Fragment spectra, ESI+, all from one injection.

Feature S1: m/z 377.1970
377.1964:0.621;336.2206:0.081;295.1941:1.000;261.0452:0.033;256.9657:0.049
No annotation. It comes off at 2.2 min.

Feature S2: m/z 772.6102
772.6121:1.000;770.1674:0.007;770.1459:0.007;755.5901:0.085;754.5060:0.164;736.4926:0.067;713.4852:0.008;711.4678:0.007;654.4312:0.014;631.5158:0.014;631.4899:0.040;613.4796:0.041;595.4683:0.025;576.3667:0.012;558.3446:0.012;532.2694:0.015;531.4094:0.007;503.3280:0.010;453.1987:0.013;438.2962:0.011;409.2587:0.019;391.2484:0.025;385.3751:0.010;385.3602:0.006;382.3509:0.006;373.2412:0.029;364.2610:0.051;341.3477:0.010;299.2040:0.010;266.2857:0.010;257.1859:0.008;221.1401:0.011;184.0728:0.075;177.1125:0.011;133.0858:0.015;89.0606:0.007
Not annotated. It comes off at 4.0 min.

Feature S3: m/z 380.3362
380.3360:0.396 (C20H46NO5+ precursor);363.3119:1.000 (C20H43O5+ loss of NH3);363.1744:0.096;362.2875:0.073;320.1916:0.067;319.2046:0.039;251.0485:0.701;195.1227:0.194 (C8H19O5+ loss of C12H27N);153.0701:0.032;149.0240:0.047;133.0853:0.067;102.1284:0.681;89.0606:0.085
Ion formula C20H46NO5+; adduct and structure open. (p = 0.99). It comes off at 1.8 min.

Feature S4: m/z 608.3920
608.3902:1.000 (C30H59NO9P+ precursor);590.4152:0.014;590.3778:0.038 (C30H57NO8P+ loss of H2O);548.3344:0.110 (C27H51NO8P+ loss of C3H8O);467.3723:0.415 (C28H51O5+ loss of C2H8NO4P);449.3573:0.044;341.3053:0.146 (C21H41O3+);330.1619:0.014;313.1427:0.067 (C19H21O4+);309.2773:0.047 (C20H37O2+);205.0847:0.026 (C12H13O3+);184.0719:0.063 (C5H15NO4P+);149.0225:0.016
Ion formula C30H59NO9P+; adduct and structure open. (p = 0.91). It comes off at 2.9 min.

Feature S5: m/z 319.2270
319.2269:0.892 (C20H31O3+ precursor);302.2194:0.214;301.2172:1.000 (C20H29O2+ loss of H2O);283.2022:0.033;233.1594:0.045;217.1239:0.043;205.1951:0.109 (C15H25+ loss of C5H6O3);203.1769:0.047;201.1255:0.069;191.1231:0.038;191.1072:0.070 (C12H15O2+ loss of C8H16O);187.1544:0.054;177.0869:0.031;157.1021:0.052;150.1273:0.034;149.1325:0.241 (C11H17+ loss of C9H14O3);147.1151:0.031;145.0996:0.079;135.1174:0.096 (C10H15+ loss of C10H16O3);133.1037:0.034;131.0881:0.036;121.1012:0.055 (C9H13+ loss of C11H18O3);119.0842:0.045;117.0689:0.038;109.1026:0.063;107.0847:0.076 (C8H11+);95.0860:0.065 (C7H11+);93.0732:0.074;91.0582:0.034;69.0699:0.046 (C5H9+)
Ion formula C20H31O3+; adduct and structure open. (p = 1.00). It comes off at 1.7 min.

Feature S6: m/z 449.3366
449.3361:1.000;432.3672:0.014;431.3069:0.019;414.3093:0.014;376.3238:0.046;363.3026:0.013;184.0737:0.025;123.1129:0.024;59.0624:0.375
No confident match or formula. It comes off at 2.9 min.

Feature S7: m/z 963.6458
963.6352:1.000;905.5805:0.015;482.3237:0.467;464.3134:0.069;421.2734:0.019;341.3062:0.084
Ion formula C46H97N2O14P2+; adduct and structure open. (p = 0.95). It comes off at 2.5 min.

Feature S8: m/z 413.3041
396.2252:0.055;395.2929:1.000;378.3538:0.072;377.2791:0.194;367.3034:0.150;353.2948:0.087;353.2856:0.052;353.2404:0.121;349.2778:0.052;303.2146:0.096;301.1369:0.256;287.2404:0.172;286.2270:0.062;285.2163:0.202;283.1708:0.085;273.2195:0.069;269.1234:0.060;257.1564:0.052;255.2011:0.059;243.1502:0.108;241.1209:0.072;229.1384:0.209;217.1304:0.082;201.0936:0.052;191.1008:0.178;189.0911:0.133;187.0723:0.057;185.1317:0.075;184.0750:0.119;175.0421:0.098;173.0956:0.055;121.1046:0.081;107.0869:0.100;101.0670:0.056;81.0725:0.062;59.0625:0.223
No confident match or formula. It comes off at 2.6 min.

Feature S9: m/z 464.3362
447.3080:0.072 (C27H43O5+ loss of NH3);321.2429:0.200 (C20H33O3+ loss of C7H13NO2);320.2568:0.093 (C20H34NO2+ loss of C7H12O3);303.2318:1.000 (C20H31O2+ loss of C7H15NO3);207.2095:0.033;95.0864:0.045
Ion formula C27H46NO5+; adduct and structure open. (p = 0.99). It comes off at 2.3 min.

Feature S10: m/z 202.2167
202.2159:1.000 (C12H28NO+ precursor);184.2041:0.051;146.1553:0.025;142.1580:0.691 (C9H20N+ loss of C3H8O);100.1122:0.127 (C6H14N+ loss of C6H14O);58.0672:0.048
Ion C12H28NO+, likely [M+H]+ of C12H27NO; structure open. (p = 0.96). It comes off at 0.5 min.
Structure candidates for C12H27NO [M+H]+, most likely first: 4-(dibutylamino)butan-2-ol, CCCCN(CCCC)CCC(C)O (in silico) 16%; none of these 84%

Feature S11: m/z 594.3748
594.3743:1.000 (C29H57NO9P+ precursor);577.3660:0.008;535.2808:0.055;534.2955:0.028 (C26H47O9P+•);534.2708:0.010;478.2614:0.027;475.2092:0.007;453.3166:0.016;431.1870:0.029;419.1853:0.016;184.0718:0.215 (C9H12O4+•);162.9445:0.011;146.9823:0.007;124.9994:0.009 (C2H6O4P+);104.1057:0.012
Ion formula C29H57NO9P+; adduct and structure open. (p = 0.99). It comes off at 1.6 min.

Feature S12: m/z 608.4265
591.4164:0.052;591.3844:0.056;591.3376:0.038;590.3530:0.079;567.4278:0.037;550.3893:0.046;548.3506:0.036;482.3585:0.091 (C24H53NO6P+ loss of C7H10O2);467.3693:0.104;467.3343:0.077;449.3699:0.037;449.3502:0.046;392.2954:0.035;351.2264:0.043;313.1388:0.101 (C12H26O7P+);217.1040:0.035;205.0818:0.043;184.0719:1.000 (C9H12O4+•);149.0253:0.047
Ion formula C31H63NO8P+; adduct and structure open. (p = 0.97). It comes off at 2.2 min.

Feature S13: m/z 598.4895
598.4852:1.000 (C31H68NO9+ precursor);581.4624:0.228 (C31H65O9+ loss of NH3);537.4358:0.008;371.2216:0.026;343.3204:0.009;303.2840:0.008;299.2959:0.020;221.1376:0.008;177.1138:0.017;133.0858:0.028;89.0599:0.020
Ion C31H68NO9+, likely [M+NH4]+ of C31H64O9; structure open. (p = 0.98). It comes off at 2.9 min.
Structure candidates for C31H64O9 [M+NH4]+, most likely first: CCCCCCCCCCCCCCCOCCOCCOCCOCCOCCOCCOCCOCCO 49%; CC(C)CCCC(C)CCCC(C)CCOCCOCCOCCOCCOCCOCCOCCOCCO 5%; none of these 46%

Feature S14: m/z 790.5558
790.5590:1.000 (C42H81NO10P+ precursor);773.5580:0.005;772.5475:0.175 (C42H79NO9P+ loss of H2O);754.4985:0.008;605.5482:0.075 (C39H73O4+ loss of C3H8NO6P);184.0728:0.108
[M+H]+ of PS 36:1, C42H80NO10P (rule-based lipid annotation). It comes off at 3.3 min.

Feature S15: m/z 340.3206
340.3202:1.000 (C21H42NO2+ precursor);323.2896:0.036;323.2576:0.020;323.2191:0.091;322.3021:0.024;322.2637:0.032;305.2421:0.056;281.2471:0.535 (C18H33O2+ loss of C3H9N);102.1319:0.028;95.0853:0.017;81.0718:0.020;67.0568:0.022;57.0779:0.018
Ion formula C21H42NO2+; adduct and structure open. (p = 0.93). It comes off at 1.3 min.

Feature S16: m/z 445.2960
445.2970:0.704 (C27H41O5+ precursor);427.3024:0.045;391.2862:0.038;385.2206:0.038;319.2293:0.174;301.2169:1.000 (C20H29O2+ loss of C7H12O3);205.1964:0.054;149.1327:0.078 (C11H17+)
Ion formula C27H41O5+; adduct and structure open. Another ion of the same compound would help confirm this. (p = 0.90). It comes off at 1.6 min.

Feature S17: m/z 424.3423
424.3441:0.963 (C25H46NO4+ precursor);407.4067:0.177;407.3171:1.000 (C25H43O4+ loss of NH3);389.3053:0.166 (C25H41O3+ loss of H2O + NH3);351.3399:0.129;333.2802:0.073 (C22H37O2+ loss of C3H9NO2);323.2249:0.070;315.2663:0.353 (C22H35O+ loss of C3H11NO3);297.2592:0.144;285.2977:0.067;239.1502:0.281 (C13H21NO3+•);217.1910:0.048;215.1804:0.057 (C16H23+);213.1620:0.032;205.1941:0.032;203.1807:0.047;185.1329:0.034;184.0720:0.035;149.0229:0.032;147.1176:0.043 (C11H15+);135.1159:0.033;133.0985:0.034;133.0857:0.051;131.0828:0.030;124.1204:0.043;123.1160:0.095 (C9H15+);121.1008:0.052 (C9H13+);119.0842:0.043;95.0843:0.032;89.0583:0.045;84.0808:0.076;81.0708:0.038;58.0672:0.039
Ion formula C25H46NO4+; adduct and structure open. (p = 0.99). It comes off at 2.9 min.

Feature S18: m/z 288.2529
288.2541:0.513 (C16H34NO3+ precursor);271.2278:0.522 (C16H31O3+ loss of NH3);271.1913:0.081;270.2423:0.041 (C16H32NO2+ loss of H2O);253.2168:1.000 (C16H29O2+ loss of H2O + NH3);253.1807:0.114;239.1671:0.048;235.2066:0.352 (C16H27O+ loss of 2 H2O + NH3);225.2220:0.101 (C15H29O+ loss of CH5NO2);221.1532:0.032;217.1949:0.239 (C16H25+ loss of H9NO3);211.1709:0.035;207.2096:0.134 (C15H27+ loss of CH7NO3);191.1802:0.057 (C14H23+ loss of C2H11NO3);161.1325:0.046;153.1292:0.051;151.1471:0.031;147.1165:0.038;139.1090:0.031;137.1332:0.032;135.1168:0.070 (C10H15+ loss of C6H19NO3);133.1019:0.040;123.1160:0.068 (C9H15+ loss of C7H19NO3);121.1014:0.054 (C9H13+ loss of C7H21NO3);119.0856:0.042 (C9H11+ loss of C7H23NO3);116.0720:0.033;111.1166:0.042 (C8H15+ loss of C8H19NO3);109.1030:0.076;95.0864:0.123 (C7H11+ loss of C9H23NO3);81.0706:0.073 (C6H9+);69.0724:0.044;67.0563:0.049;57.0707:0.033
Ion C16H34NO3+, likely [M+NH4]+ of C16H30O3; structure open. (p = 0.96). It comes off at 0.8 min.

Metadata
Sample origin: Mus musculus
Material: macrophages
Method: QTOF positive mode
Genotype: wild type
Study: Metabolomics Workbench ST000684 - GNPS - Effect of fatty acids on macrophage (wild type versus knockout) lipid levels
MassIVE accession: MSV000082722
